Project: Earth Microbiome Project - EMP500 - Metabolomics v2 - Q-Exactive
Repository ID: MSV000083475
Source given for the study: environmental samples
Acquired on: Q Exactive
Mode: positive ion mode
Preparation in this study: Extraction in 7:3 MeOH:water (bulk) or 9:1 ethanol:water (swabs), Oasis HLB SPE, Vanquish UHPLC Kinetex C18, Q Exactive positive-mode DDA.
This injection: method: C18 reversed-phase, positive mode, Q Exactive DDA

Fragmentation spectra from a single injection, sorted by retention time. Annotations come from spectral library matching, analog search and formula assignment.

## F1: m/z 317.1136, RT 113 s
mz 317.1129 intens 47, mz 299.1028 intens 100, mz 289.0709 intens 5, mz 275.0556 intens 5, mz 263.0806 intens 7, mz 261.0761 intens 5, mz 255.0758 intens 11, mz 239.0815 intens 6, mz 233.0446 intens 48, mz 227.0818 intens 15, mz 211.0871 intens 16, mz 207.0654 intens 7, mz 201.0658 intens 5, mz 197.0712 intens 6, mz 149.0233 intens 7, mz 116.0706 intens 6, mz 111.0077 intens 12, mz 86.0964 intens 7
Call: Tentative composition C16H17N2O5+. Confidence 0.58.
Peaks: m/z 317.1129 C16H17N2O5+ (precursor) | m/z 299.1028 C16H15N2O4+ loss of H2O | m/z 263.0806 C16H11N2O2+ loss of 3 H2O | m/z 261.0761 C14H13O5+ loss of C2H4N2 | m/z 255.0758 C14H11N2O3+ loss of C2H6O2 | m/z 239.0815 C14H11N2O2+ loss of C2H6O3 | m/z 233.0446 C12H9O5+ loss of C4H8N2 | m/z 227.0818 C13H11N2O2+ loss of C3H6O3 | m/z 211.0871 C13H11N2O+ | m/z 207.0654 C11H11O4+ | m/z 201.0658 C11H9N2O2+ | m/z 197.0712 C12H9N2O+ | m/z 149.0233 C8H5O3+ | m/z 116.0706 C5H10NO2+ | m/z 111.0077 C5H3O3+

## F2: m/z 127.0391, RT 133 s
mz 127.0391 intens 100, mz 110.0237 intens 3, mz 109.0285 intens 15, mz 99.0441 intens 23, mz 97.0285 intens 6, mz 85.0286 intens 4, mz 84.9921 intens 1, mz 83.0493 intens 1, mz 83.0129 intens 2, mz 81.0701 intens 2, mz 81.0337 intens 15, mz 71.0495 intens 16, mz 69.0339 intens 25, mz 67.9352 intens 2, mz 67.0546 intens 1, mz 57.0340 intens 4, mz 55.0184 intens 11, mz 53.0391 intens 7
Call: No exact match. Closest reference: Monomethyl glutaric acid, COC(=O)CCCC(=O)O ([M+H-H2O]+ 129.0546), shifted by -2.0157 (-H2). Ion formula C6H7O3+. Treat the relationship as a lead only.
Peaks: m/z 127.0391 C6H7O3+ (precursor) | m/z 109.0285 C6H5O2+ loss of H2O | m/z 99.0441 C5H7O2+ loss of CO | m/z 97.0285 C5H5O2+ loss of CH2O | m/z 85.0286 C4H5O2+ loss of C2H2O | m/z 83.0493 C5H7O+ loss of CO2 | m/z 83.0129 C4H3O2+ loss of C2H4O | m/z 81.0337 C5H5O+ loss of CH2O2 | m/z 71.0495 C4H7O+ loss of C2O2 | m/z 69.0339 C4H5O+ loss of C2H2O2 | m/z 57.0340 C3H5O+ loss of C3H2O2 | m/z 55.0184 C3H3O+ loss of C3H4O2 | m/z 53.0391 C4H5+ loss of C2H2O3

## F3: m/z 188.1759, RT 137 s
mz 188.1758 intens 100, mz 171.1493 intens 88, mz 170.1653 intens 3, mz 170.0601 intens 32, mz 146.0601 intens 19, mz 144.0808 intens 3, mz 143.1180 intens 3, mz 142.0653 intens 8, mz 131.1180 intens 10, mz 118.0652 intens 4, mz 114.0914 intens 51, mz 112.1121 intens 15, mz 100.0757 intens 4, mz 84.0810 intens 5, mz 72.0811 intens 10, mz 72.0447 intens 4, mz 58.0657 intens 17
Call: Level 2: N8-Acetylspermidine | C9H21N3O | [M+H]+ | CC(O)=NCCCCNCCCN.
Peaks: m/z 188.1758 C9H22N3O+ (precursor) | m/z 171.1493 C9H19N2O+ loss of NH3 | m/z 170.1653 C9H20N3+ loss of H2O | m/z 143.1180 C7H15N2O+ loss of C2H7N | m/z 131.1180 C6H15N2O+ (*NCCCCN=C(C)O) | m/z 114.0914 C6H12NO+ (*CCCCN=C(C)O) | m/z 112.1121 C7H14N+ loss of C2H8N2O | m/z 100.0757 C5H10NO+ (*CCCN=C(C)O) | m/z 84.0810 C5H10N+ | m/z 72.0811 C4H10N+ | m/z 72.0447 C3H6NO+ | m/z 58.0657 C3H8N+

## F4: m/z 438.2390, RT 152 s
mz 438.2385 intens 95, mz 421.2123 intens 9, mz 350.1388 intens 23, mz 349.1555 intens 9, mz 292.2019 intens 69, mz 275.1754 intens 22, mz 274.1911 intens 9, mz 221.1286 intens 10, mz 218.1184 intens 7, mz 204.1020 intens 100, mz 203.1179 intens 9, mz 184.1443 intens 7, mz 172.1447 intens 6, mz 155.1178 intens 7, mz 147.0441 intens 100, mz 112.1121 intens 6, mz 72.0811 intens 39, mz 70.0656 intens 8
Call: Composition C25H32N3O4+; not identified further. Confidence 1.00.
Peaks: m/z 438.2385 C25H32N3O4+ (precursor) | m/z 421.2123 C25H29N2O4+ loss of NH3 | m/z 350.1388 C21H20NO4+ loss of C4H12N2 | m/z 349.1555 C21H21N2O3+ loss of C4H11NO | m/z 292.2019 C16H26N3O2+ | m/z 275.1754 C16H23N2O2+ | m/z 274.1911 C16H24N3O+ | m/z 221.1286 C12H17N2O2+ | m/z 218.1184 C13H16NO2+ | m/z 204.1020 C12H14NO2+ | m/z 203.1179 C12H15N2O+ | m/z 184.1443 C9H18N3O+ | m/z 172.1447 C8H18N3O+ | m/z 155.1178 C8H15N2O+ | m/z 147.0441 C9H7O2+ | m/z 112.1121 C7H14N+ | m/z 72.0811 C4H10N+ | m/z 70.0656 C4H8N+

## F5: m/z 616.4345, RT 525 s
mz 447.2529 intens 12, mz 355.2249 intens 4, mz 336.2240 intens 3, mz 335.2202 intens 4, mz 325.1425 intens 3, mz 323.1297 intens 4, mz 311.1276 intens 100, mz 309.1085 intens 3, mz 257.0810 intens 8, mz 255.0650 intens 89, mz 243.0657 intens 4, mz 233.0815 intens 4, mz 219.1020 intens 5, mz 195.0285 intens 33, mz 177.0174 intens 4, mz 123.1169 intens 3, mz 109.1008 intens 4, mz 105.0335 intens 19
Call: No confident match or formula.

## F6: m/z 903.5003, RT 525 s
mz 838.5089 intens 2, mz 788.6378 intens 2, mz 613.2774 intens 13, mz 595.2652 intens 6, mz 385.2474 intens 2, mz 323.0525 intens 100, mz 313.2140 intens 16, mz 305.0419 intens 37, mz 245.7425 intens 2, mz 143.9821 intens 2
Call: No annotation.

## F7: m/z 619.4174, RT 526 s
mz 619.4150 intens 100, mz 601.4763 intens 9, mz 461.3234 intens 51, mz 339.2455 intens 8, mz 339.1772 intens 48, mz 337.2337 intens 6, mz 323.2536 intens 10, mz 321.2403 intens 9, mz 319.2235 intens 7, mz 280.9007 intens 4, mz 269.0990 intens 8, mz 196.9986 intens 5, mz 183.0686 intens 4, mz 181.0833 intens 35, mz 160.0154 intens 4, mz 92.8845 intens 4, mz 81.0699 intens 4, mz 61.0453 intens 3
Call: Unknown.

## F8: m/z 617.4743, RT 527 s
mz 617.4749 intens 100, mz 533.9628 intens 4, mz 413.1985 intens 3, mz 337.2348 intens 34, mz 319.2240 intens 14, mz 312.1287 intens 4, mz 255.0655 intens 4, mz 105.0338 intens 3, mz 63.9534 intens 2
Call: Unassigned.

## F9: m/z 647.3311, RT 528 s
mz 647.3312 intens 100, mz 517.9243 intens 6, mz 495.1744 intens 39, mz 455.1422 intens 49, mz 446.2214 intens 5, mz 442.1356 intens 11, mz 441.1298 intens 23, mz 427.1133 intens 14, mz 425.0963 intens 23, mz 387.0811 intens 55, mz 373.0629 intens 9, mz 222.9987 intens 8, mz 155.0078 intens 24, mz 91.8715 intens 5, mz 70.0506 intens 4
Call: Unassigned.

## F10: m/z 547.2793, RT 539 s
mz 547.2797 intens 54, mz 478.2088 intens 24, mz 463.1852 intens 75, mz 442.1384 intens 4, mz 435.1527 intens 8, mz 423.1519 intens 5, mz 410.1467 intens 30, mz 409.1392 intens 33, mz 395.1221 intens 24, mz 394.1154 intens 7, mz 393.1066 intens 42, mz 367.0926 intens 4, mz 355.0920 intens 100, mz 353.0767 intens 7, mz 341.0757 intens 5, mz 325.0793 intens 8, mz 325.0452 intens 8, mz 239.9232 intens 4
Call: No annotation.

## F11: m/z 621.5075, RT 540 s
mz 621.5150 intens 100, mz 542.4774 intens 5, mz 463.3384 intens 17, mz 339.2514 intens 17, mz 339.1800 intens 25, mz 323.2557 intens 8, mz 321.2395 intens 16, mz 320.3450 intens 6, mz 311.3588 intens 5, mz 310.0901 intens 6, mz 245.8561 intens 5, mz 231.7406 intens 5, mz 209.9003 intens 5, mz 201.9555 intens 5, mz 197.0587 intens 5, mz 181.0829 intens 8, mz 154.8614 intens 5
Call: Not annotated.

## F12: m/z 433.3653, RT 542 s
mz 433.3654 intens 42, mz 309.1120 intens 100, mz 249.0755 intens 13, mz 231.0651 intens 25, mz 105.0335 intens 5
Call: No confident match or formula.

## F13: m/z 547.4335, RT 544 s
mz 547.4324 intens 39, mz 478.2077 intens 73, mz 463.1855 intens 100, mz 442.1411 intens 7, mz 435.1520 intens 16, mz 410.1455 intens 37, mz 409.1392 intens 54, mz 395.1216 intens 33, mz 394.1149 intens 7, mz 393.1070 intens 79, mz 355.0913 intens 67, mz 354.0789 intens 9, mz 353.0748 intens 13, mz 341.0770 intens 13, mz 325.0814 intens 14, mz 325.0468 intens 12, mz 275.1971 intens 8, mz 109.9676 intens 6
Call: No annotation.

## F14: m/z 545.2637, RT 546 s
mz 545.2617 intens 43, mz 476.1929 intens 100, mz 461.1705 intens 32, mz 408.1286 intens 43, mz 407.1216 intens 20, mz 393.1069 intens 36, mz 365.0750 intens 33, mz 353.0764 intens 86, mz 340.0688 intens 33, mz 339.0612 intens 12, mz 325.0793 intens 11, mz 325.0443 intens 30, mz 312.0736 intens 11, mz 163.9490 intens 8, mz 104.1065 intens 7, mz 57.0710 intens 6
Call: Not annotated.

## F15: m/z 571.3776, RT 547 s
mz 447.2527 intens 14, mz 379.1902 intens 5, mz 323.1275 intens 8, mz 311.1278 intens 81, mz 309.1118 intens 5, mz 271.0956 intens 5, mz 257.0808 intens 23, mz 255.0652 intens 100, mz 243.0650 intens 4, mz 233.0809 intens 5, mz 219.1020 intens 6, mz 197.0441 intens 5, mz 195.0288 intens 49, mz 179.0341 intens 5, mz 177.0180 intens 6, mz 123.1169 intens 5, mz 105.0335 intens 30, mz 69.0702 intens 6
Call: Composition C38H51O4+; not identified further. Confidence 0.99.
Peaks: m/z 447.2527 C29H35O4+ | m/z 379.1902 C24H27O4+ | m/z 323.1275 C20H19O4+ | m/z 311.1278 C19H19O4+ | m/z 309.1118 C19H17O4+ | m/z 271.0956 C16H15O4+ | m/z 257.0808 C15H13O4+ | m/z 255.0652 C15H11O4+ | m/z 243.0650 C14H11O4+ | m/z 233.0809 C13H13O4+ | m/z 219.1020 C13H15O3+ | m/z 179.0341 C9H7O4+ | m/z 177.0180 C9H5O4+ | m/z 123.1169 C9H15+ | m/z 105.0335 C7H5O+ | m/z 69.0702 C5H9+

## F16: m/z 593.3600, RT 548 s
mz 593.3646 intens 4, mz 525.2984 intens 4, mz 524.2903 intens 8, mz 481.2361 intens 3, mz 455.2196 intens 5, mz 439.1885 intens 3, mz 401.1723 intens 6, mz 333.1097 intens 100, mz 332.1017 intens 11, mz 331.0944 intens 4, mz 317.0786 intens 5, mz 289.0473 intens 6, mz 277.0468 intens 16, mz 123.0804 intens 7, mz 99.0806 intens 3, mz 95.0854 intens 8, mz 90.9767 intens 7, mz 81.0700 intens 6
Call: Likely formula C38H50O4 ([M+Na]+, ion C38H50NaO4+). Confidence 0.96.
Peaks: m/z 593.3646 C38H50NaO4+ (precursor) | m/z 455.2196 C28H32NaO4+ | m/z 401.1723 C24H26NaO4+ | m/z 333.1097 C19H18NaO4+ | m/z 332.1017 C19H17NaO4+• | m/z 317.0786 C18H14NaO4+ | m/z 289.0473 C16H10NaO4+ | m/z 277.0468 C15H10NaO4+ | m/z 123.0804 C8H11O+ | m/z 95.0854 C7H11+ | m/z 81.0700 C6H9+
Candidates for C38H50O4 [M+Na]+, with the chance of each: 13,14-didehydoxyisogarcinol, CC(C)=CCC1CC23CC(CC=C(C)C)C(C)(C)C(CC=C(C)C)(C(=O)C(C(=O)c4ccccc4)=C2OC1(C)C)C3=O 0.06 | CC(C)=CCCC1(C)C(CC=C(C)C)CC2(CC=C(C)C)C(=O)C(CC=C(C)C)=C(O)C1(C(=O)c1ccccc1)C2=O (in silico) 0.06 | CC(C)=CCCC1(C)C(CC=C(C)C)CC2(CC=C(C)C)C(=O)C1(CC=C(C)C)C(=O)C(C(=O)c1ccccc1)=C2O 0.06 | other 0.82

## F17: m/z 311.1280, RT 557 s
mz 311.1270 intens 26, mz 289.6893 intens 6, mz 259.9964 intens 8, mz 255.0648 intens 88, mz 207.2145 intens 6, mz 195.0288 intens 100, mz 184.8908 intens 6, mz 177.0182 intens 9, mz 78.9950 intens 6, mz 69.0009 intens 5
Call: No annotation.

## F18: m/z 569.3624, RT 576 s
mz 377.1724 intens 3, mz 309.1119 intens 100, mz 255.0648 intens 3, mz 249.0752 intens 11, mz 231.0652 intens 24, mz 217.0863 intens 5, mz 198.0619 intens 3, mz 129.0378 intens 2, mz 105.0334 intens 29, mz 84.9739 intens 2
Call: Composition C38H49O4+; not identified further. Confidence 0.99.
Peaks: m/z 309.1119 C19H17O4+ | m/z 231.0652 C13H11O4+ | m/z 217.0863 C13H13O3+ | m/z 105.0334 C7H5O+

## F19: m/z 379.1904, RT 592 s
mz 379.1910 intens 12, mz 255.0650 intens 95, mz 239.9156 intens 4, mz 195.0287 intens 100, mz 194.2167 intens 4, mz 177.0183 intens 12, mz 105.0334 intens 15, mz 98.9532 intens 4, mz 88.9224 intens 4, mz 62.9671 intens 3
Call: Unassigned.

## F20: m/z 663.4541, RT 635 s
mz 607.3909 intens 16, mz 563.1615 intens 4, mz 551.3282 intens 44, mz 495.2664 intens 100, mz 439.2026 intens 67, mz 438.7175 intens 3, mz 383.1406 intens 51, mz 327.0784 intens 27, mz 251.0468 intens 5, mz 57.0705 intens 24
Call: Unassigned.

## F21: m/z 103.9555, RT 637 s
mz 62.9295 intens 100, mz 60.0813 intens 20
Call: Unassigned.

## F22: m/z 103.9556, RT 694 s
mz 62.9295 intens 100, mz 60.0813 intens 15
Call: Unassigned.

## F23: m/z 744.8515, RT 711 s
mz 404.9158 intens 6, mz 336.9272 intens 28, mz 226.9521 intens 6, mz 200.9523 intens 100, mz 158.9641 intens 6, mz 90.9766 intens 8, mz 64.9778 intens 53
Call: No confident match or formula.

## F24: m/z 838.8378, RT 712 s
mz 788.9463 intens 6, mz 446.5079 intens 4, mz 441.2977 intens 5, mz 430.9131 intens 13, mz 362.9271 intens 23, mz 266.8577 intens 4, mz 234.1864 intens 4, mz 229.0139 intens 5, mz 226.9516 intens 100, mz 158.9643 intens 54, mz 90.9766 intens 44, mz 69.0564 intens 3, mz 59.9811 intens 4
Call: No confident match or formula.

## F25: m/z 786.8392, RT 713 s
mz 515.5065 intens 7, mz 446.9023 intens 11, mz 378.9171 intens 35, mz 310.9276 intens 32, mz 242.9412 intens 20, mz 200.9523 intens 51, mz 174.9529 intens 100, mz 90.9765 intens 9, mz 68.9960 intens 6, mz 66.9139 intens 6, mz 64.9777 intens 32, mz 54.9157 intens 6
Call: No annotation.

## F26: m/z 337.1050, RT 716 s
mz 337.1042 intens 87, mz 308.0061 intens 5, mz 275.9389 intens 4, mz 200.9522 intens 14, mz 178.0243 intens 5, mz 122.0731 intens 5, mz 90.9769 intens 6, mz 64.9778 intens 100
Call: Not annotated.

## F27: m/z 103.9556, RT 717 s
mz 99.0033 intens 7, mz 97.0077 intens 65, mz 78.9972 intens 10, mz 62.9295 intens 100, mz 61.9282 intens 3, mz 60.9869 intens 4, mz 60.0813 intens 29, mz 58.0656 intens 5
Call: Unassigned.

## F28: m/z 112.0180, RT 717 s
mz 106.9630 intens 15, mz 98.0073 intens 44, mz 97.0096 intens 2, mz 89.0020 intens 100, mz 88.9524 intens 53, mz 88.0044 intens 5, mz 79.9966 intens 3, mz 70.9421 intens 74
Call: No confident match or formula.

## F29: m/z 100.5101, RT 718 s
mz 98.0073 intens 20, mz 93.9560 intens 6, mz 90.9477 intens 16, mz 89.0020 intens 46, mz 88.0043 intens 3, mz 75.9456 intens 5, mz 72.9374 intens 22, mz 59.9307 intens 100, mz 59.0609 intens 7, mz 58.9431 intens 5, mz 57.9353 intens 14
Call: Unknown.

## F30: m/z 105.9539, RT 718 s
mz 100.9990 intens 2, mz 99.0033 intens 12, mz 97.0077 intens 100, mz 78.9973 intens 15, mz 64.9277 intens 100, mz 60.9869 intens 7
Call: Unknown.
